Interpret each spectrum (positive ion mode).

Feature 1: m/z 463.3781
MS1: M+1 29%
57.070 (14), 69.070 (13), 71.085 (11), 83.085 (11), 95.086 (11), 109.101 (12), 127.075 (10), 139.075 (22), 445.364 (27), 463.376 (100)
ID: The ion is C29H51O4+. Observed at 7.3 min. Collision energy 32.
Fragment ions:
  57.070 C4H9+
  69.070 C5H9+
  71.085 C5H11+
  83.085 C6H11+
  95.086 C7H11+
  109.101 C8H13+
  127.075 C7H11O2+
  139.075 C8H11O2+
  445.364 C29H49O3+ (loss of H2O)
  463.376 C29H51O4+ (precursor)

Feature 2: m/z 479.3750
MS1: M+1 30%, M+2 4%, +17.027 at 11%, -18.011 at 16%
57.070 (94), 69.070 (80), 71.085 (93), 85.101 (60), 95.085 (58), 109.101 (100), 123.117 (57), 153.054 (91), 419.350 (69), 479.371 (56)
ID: Likely formula C29H50O5 ([M+H]+, ion C29H51O5+). Observed at 7.3 min. Collision energy 32.
Fragment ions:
  57.070 C4H9+
  69.070 C5H9+
  71.085 C5H11+
  85.101 C6H13+
  95.085 C7H11+
  109.101 C8H13+
  153.054 C8H9O3+
  419.350 C27H47O3+ (loss of C2H4O2)
  479.371 C29H51O5+ (precursor)

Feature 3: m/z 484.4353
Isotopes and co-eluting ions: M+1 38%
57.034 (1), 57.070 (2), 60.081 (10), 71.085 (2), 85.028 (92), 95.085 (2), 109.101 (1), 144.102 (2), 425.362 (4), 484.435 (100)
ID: Fragments are those of a acylcarnitine. Mass fits CAR 22:0, C29H57NO4, as [M+H]+. Observed at 7.4 min. Collision energy 32.
Fragment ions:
  60.081 C3H10N+
  85.028 C4H5O2+
  484.435 C29H58NO4+ (precursor)

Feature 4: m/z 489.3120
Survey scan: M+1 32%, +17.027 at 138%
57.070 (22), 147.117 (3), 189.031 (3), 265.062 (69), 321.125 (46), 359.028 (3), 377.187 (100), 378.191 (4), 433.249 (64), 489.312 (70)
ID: Likely formula C29H45O4P ([M+H]+, ion C29H46O4P+). Observed at 7.4 min. Collision energy 32.
Candidates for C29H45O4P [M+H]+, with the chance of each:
  0.30 bis(2,4-ditert-butylphenyl) methyl phosphate, COP(=O)(Oc1ccc(C(C)(C)C)cc1C(C)(C)C)Oc1ccc(C(C)(C)C)cc1C(C)(C)C
  0.08 Cc1cc(C(C)(C)C)c(OP(=O)(O)Oc2ccc(C(C)(C)C)cc2C(C)(C)C)c(C(C)(C)C)c1 (in silico)
  0.62 none of these
Fragment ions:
  57.070 C4H9+
  265.062 C13H14O4P+
  321.125 C17H22O4P+ (loss of C12H24)
  377.187 C21H30O4P+ (loss of C8H16)
  433.249 C25H38O4P+ (loss of C4H8)
  489.312 C29H46O4P+ (precursor)

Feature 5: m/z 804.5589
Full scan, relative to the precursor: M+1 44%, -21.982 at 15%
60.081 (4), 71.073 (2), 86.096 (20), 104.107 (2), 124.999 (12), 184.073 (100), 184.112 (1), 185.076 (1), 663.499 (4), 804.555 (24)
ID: Likely formula C46H78NO8P ([M+H]+, ion C46H79NO8P+). Observed at 7.5 min. Collision energy 32.
Fragment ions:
  60.081 C3H10N+
  86.096 C5H12N+
  124.999 C2H6O4P+
  184.073 C5H15NO4P+
  804.555 C46H79NO8P+ (precursor)

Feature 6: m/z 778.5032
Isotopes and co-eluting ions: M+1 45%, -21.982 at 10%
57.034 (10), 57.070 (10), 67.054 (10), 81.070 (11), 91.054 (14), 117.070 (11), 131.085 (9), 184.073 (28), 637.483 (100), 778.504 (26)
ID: The ion is C43H73NO9P+. Observed at 7.4 min. Collision energy 32.
Fragment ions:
  57.034 C3H5O+
  57.070 C4H9+
  67.054 C5H7+
  81.070 C6H9+
  91.054 C7H7+
  117.070 C9H9+
  131.085 C10H11+
  184.073 C5H15NO4P+
  637.483 C41H65O5+ (loss of C2H8NO4P)
  778.504 C43H73NO9P+ (precursor)

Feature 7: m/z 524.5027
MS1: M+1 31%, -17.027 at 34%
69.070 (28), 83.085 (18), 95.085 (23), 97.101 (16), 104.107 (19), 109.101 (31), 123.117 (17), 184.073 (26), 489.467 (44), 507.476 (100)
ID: The ion is C33H66NO3+. Observed at 7.5 min. Collision energy 32.
Fragment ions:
  69.070 C5H9+
  83.085 C6H11+
  95.085 C7H11+
  97.101 C7H13+
  109.101 C8H13+
  489.467 C33H61O2+ (loss of H2O + NH3)
  507.476 C33H63O3+ (loss of NH3)

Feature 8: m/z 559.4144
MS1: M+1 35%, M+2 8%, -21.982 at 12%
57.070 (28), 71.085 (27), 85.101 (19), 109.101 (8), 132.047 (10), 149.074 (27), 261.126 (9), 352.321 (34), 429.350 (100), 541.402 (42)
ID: Likely formula C30H58N2O5S ([M+H]+, ion C30H59N2O5S+). Observed at 7.6 min. Collision energy 32.
Fragment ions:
  57.070 C4H9+
  71.085 C5H11+
  85.101 C6H13+
  109.101 C8H13+
  132.047 C5H10NOS+
  149.074 C5H13N2OS+
  352.321 C22H42NO2+
  429.350 C24H49N2O2S+ (loss of C6H10O3)
  541.402 C30H57N2O4S+ (loss of H2O)

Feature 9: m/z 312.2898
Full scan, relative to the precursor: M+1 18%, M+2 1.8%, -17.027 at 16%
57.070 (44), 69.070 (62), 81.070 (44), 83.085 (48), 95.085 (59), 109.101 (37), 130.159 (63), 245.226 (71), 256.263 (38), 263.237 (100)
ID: The ion is C19H38NO2+. Observed at 7.3 min. Collision energy 32.
Fragment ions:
  57.070 C4H9+
  69.070 C5H9+
  81.070 C6H9+
  83.085 C6H11+
  95.085 C7H11+
  109.101 C8H13+
  245.226 C18H29+ (loss of CH9NO2)
  256.263 C16H34NO+ (loss of C3H4O)
  263.237 C18H31O+ (loss of CH7NO)

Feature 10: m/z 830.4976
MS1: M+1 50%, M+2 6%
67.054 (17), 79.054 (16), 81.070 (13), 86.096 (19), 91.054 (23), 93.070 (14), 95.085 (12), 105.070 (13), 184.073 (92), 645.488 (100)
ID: [M+H]+ of PS 40:9, C46H72NO10P (rule-based lipid annotation). Only the total of carbons and double bonds is known. Observed at 7.6 min. Collision energy 32.
Fragment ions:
  67.054 C5H7+
  79.054 C6H7+
  81.070 C6H9+
  91.054 C7H7+
  93.070 C7H9+
  95.085 C7H11+
  105.070 C8H9+

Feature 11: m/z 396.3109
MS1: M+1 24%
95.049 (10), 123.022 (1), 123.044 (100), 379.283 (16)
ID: Likely formula C23H38O4 ([M+NH4]+, ion C23H42NO4+). Observed at 7.3 min. Collision energy 32.
Fragment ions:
  95.049 C6H7O+
  123.044 C7H7O2+
  379.283 C23H39O4+ (loss of NH3)

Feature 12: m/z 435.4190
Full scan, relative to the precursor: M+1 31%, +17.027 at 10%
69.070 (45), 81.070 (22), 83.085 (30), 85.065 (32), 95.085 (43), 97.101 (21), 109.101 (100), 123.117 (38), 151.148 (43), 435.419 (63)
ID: The ion is C29H55O2+. Observed at 7.4 min. Collision energy 32.
Fragment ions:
  69.070 C5H9+
  81.070 C6H9+
  83.085 C6H11+
  85.065 C5H9O+
  95.085 C7H11+
  97.101 C7H13+
  109.101 C8H13+
  151.148 C11H19+
  435.419 C29H55O2+ (precursor)

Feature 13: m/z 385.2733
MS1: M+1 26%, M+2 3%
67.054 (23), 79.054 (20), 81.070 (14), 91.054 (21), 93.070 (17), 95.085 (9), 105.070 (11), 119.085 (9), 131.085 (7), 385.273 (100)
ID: The ion is C25H37O3+. Observed at 7.4 min. Collision energy 32.
Fragment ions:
  67.054 C5H7+
  79.054 C6H7+
  81.070 C6H9+
  91.054 C7H7+
  93.070 C7H9+
  95.085 C7H11+
  105.070 C8H9+
  119.085 C9H11+
  131.085 C10H11+
  385.273 C25H37O3+ (precursor)

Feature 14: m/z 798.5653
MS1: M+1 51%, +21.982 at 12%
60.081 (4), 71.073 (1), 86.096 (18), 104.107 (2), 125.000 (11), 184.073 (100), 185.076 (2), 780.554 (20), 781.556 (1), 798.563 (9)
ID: Lipid PC 36:4;O (C44H80NO9P, [M+H]+); chains and positions are not fixed. Observed at 7.5 min. Collision energy 32.
Fragment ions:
  60.081 C3H10N+
  86.096 C5H12N+
  125.000 C2H6O4P+
  184.073 C5H15NO4P+
  780.554 C44H79NO8P+ (loss of H2O)
  798.563 C44H81NO9P+ (precursor)

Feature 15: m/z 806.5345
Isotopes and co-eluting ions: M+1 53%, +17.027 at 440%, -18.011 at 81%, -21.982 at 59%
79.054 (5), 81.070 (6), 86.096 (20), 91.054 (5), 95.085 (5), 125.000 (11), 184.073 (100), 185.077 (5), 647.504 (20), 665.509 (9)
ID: The ion is C45H77NO9P+. Likely class: Glycerophospholipids. Observed at 7.4 min. Collision energy 32.
Fragment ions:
  79.054 C6H7+
  81.070 C6H9+
  86.096 C5H12N+
  91.054 C7H7+
  95.085 C7H11+
  125.000 C2H6O4P+
  184.073 C5H15NO4P+

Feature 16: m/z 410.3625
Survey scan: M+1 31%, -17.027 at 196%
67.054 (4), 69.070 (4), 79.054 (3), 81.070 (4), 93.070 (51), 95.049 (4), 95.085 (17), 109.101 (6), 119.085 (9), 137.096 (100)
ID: Likely formula C25H44O3 ([M+NH4]+, ion C25H48NO3+). Observed at 7.5 min. Collision energy 32.
Fragment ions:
  69.070 C5H9+
  81.070 C6H9+
  93.070 C7H9+
  95.049 C6H7O+
  95.085 C7H11+
  109.101 C8H13+
  119.085 C9H11+
  137.096 C9H13O+

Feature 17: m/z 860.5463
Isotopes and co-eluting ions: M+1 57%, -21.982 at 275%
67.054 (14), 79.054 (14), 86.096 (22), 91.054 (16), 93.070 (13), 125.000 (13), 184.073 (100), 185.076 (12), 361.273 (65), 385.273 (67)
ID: Likely formula C48H78NO10P ([M+H]+, ion C48H79NO10P+). Observed at 7.5 min. Collision energy 32.
Fragment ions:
  67.054 C5H7+
  79.054 C6H7+
  86.096 C5H12N+
  91.054 C7H7+
  93.070 C7H9+
  125.000 C2H6O4P+
  184.073 C5H15NO4P+
  361.273 C23H37O3+

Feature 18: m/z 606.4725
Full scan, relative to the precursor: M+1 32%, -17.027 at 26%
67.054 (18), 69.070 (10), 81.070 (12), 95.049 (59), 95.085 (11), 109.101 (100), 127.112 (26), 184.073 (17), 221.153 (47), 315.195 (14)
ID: Likely formula C36H60O6 ([M+NH4]+, ion C36H64NO6+). Observed at 7.5 min. Collision energy 32.
Fragment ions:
  67.054 C5H7+
  69.070 C5H9+
  81.070 C6H9+
  95.049 C6H7O+
  95.085 C7H11+
  109.101 C8H13+
  127.112 C8H15O+
  184.073 C9H12O4+•
  221.153 C14H21O2+
  315.195 C20H27O3+

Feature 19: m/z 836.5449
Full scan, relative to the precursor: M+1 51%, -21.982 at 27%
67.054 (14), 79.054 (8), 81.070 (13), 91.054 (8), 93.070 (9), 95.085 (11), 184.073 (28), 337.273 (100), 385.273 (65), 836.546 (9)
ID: The ion is C46H79NO10P+. Observed at 7.6 min. Collision energy 32.
Fragment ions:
  67.054 C5H7+
  79.054 C6H7+
  81.070 C6H9+
  91.054 C7H7+
  93.070 C7H9+
  95.085 C7H11+
  184.073 C5H15NO4P+
  337.273 C21H37O3+
  836.546 C46H79NO10P+ (precursor)

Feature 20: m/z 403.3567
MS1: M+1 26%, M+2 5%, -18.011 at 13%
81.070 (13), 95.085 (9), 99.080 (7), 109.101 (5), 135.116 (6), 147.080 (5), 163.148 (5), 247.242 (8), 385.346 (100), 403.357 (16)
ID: The ion is C27H47O2+. Observed at 7.4 min. Collision energy 32.
Candidates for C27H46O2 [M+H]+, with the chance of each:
  0.15 25-Hydroxycholesterol, CC(CCCC(C)(C)O)C1CCC2C3CC=C4CC(O)CCC4(C)C3CCC12C
  0.10 4beta-hydroxy-cholesterol (LMST01010014), CC(C)CCCC(C)C1CCC2C3CC=C4C(O)C(O)CCC4(C)C3CCC12C
  0.08 CC(C)CCCC(C)C1CCC2C(=CC=C3CC(O)C(C)C(O)C3)CCCC21C
  0.07 5Alpha-Cholestan-3Beta-Ol-6-One, CC(C)CCCC(C)C1CCC2C3CC(=O)C4CC(O)CCC4(C)C3CCC12C
  0.07 CC(C)CCCC(C)C1CCC2C3CC4OC45CC(O)CCC5(C)C3CCC12C
  0.53 none of these
Fragment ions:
  81.070 C6H9+
  95.085 C7H11+
  99.080 C6H11O+
  109.101 C8H13+
  135.116 C10H15+
  147.080 C10H11O+
  163.148 C12H19+
  247.242 C18H31+ (loss of C9H16O2)
  385.346 C27H45O+ (loss of H2O)
  403.357 C27H47O2+ (precursor)

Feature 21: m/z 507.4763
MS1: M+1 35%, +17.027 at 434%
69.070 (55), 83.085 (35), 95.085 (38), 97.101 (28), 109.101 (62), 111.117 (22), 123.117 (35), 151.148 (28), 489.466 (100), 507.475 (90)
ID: The ion is C33H63O3+. Observed at 7.5 min. Collision energy 32.
Fragment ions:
  69.070 C5H9+
  83.085 C6H11+
  95.085 C7H11+
  97.101 C7H13+
  109.101 C8H13+
  111.117 C8H15+
  151.148 C11H19+
  489.466 C33H61O2+ (loss of H2O)
  507.475 C33H63O3+ (precursor)

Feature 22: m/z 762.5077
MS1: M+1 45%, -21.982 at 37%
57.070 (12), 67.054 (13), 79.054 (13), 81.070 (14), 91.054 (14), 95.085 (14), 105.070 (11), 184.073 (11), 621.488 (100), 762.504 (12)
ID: The ion is C43H73NO8P+. Observed at 7.4 min. Collision energy 32.
Fragment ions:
  57.070 C4H9+
  67.054 C5H7+
  79.054 C6H7+
  81.070 C6H9+
  91.054 C7H7+
  95.085 C7H11+
  105.070 C8H9+
  184.073 C5H15NO4P+
  621.488 C41H65O4+ (loss of C2H8NO4P)
  762.504 C43H73NO8P+ (precursor)

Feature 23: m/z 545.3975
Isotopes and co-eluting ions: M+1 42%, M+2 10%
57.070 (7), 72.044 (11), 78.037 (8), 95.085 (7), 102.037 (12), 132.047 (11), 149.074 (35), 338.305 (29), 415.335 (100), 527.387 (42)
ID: Likely formula C29H56N2O5S ([M+H]+, ion C29H57N2O5S+). Observed at 7.4 min. Collision energy 32.
Candidates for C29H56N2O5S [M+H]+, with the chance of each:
  0.21 CCCCCCCCCCCCCCCCCC(=O)SCCNC(=O)CCNC(=O)C(O)C(C)(C)CO (in silico)
  0.79 none of these
Fragment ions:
  57.070 C4H9+
  72.044 C3H6NO+
  78.037 C2H8NS+
  95.085 C7H11+
  102.037 C4H8NS+
  132.047 C5H10NOS+
  149.074 C5H13N2OS+
  338.305 C21H40NO2+
  415.335 C23H47N2O2S+ (loss of C6H10O3)
  527.387 C29H55N2O4S+ (loss of H2O)

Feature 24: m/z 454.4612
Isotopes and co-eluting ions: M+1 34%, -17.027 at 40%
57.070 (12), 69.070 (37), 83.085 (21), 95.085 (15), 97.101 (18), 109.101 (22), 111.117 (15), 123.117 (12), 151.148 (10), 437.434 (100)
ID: Ion formula probably C29H60NO2+. Observed at 7.4 min. Collision energy 32.
Fragment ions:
  57.070 C4H9+
  69.070 C5H9+
  83.085 C6H11+
  95.085 C7H11+
  97.101 C7H13+
  109.101 C8H13+
  111.117 C8H15+
  151.148 C11H19+
  437.434 C29H57O2+ (loss of NH3)

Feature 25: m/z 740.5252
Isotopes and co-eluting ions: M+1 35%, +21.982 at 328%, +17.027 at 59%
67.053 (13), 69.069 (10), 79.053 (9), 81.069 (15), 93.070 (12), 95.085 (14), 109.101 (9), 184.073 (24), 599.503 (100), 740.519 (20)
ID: The ion is C41H75NO8P+. Observed at 7.5 min. Collision energy 32.
Fragment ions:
  67.053 C5H7+
  69.069 C5H9+
  79.053 C6H7+
  81.069 C6H9+
  93.070 C7H9+
  95.085 C7H11+
  109.101 C8H13+
  184.073 C5H15NO4P+
  599.503 C39H67O4+ (loss of C2H8NO4P)
  740.519 C41H75NO8P+ (precursor)

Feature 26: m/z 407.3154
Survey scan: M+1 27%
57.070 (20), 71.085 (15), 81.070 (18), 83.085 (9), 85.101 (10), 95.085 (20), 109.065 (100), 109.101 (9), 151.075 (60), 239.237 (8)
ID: The ion is C25H43O4+. Observed at 7.6 min. Collision energy 32.
Fragment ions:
  57.070 C4H9+
  71.085 C5H11+
  81.070 C6H9+
  83.085 C6H11+
  85.101 C6H13+
  95.085 C7H11+
  109.065 C7H9O+
  109.101 C8H13+
  151.075 C9H11O2+
  239.237 C16H31O+ (loss of C9H12O3)

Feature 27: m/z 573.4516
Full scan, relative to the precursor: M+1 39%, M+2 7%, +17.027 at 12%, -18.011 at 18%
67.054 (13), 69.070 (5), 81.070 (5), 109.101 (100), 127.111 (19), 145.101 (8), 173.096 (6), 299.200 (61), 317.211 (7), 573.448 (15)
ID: The ion is C36H61O5+. Observed at 7.3 min. Collision energy 32.
Fragment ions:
  67.054 C5H7+
  69.070 C5H9+
  81.070 C6H9+
  109.101 C8H13+
  127.111 C8H15O+
  145.101 C11H13+
  173.096 C12H13O+
  299.200 C20H27O2+
  317.211 C20H29O3+
  573.448 C36H61O5+ (precursor)

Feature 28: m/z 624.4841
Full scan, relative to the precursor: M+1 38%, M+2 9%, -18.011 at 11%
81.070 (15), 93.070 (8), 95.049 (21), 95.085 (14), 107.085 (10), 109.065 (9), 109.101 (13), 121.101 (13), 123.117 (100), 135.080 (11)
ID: Likely formula C36H62O7 ([M+NH4]+, ion C36H66NO7+). Observed at 7.5 min. Collision energy 32.
Fragment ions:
  81.070 C6H9+
  93.070 C7H9+
  95.049 C6H7O+
  95.085 C7H11+
  107.085 C8H11+
  109.065 C7H9O+
  109.101 C8H13+
  135.080 C9H11O+

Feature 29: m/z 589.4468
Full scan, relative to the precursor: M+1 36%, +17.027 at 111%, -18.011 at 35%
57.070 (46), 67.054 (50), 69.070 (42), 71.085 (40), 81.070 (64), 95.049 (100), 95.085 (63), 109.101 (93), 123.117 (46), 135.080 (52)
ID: The ion is C36H61O6+. Observed at 7.6 min. Collision energy 32.
Fragment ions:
  57.070 C4H9+
  67.054 C5H7+
  69.070 C5H9+
  71.085 C5H11+
  81.070 C6H9+
  95.049 C6H7O+
  95.085 C7H11+
  109.101 C8H13+
  135.080 C9H11O+

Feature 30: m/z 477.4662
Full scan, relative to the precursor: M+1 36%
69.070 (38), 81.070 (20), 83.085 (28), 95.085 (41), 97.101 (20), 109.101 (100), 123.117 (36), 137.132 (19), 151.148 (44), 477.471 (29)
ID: The ion is C32H61O2+. Observed at 7.3 min. Collision energy 32.
Fragment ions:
  69.070 C5H9+
  81.070 C6H9+
  83.085 C6H11+
  95.085 C7H11+
  97.101 C7H13+
  109.101 C8H13+
  137.132 C10H17+
  151.148 C11H19+
  477.471 C32H61O2+ (precursor)

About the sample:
Organism or sample type: Mus musculus
Acquired on: Thermo Q Exactive HF hybrid Orbitrap
Material: liver
Medium: standard chow diet
Dataset: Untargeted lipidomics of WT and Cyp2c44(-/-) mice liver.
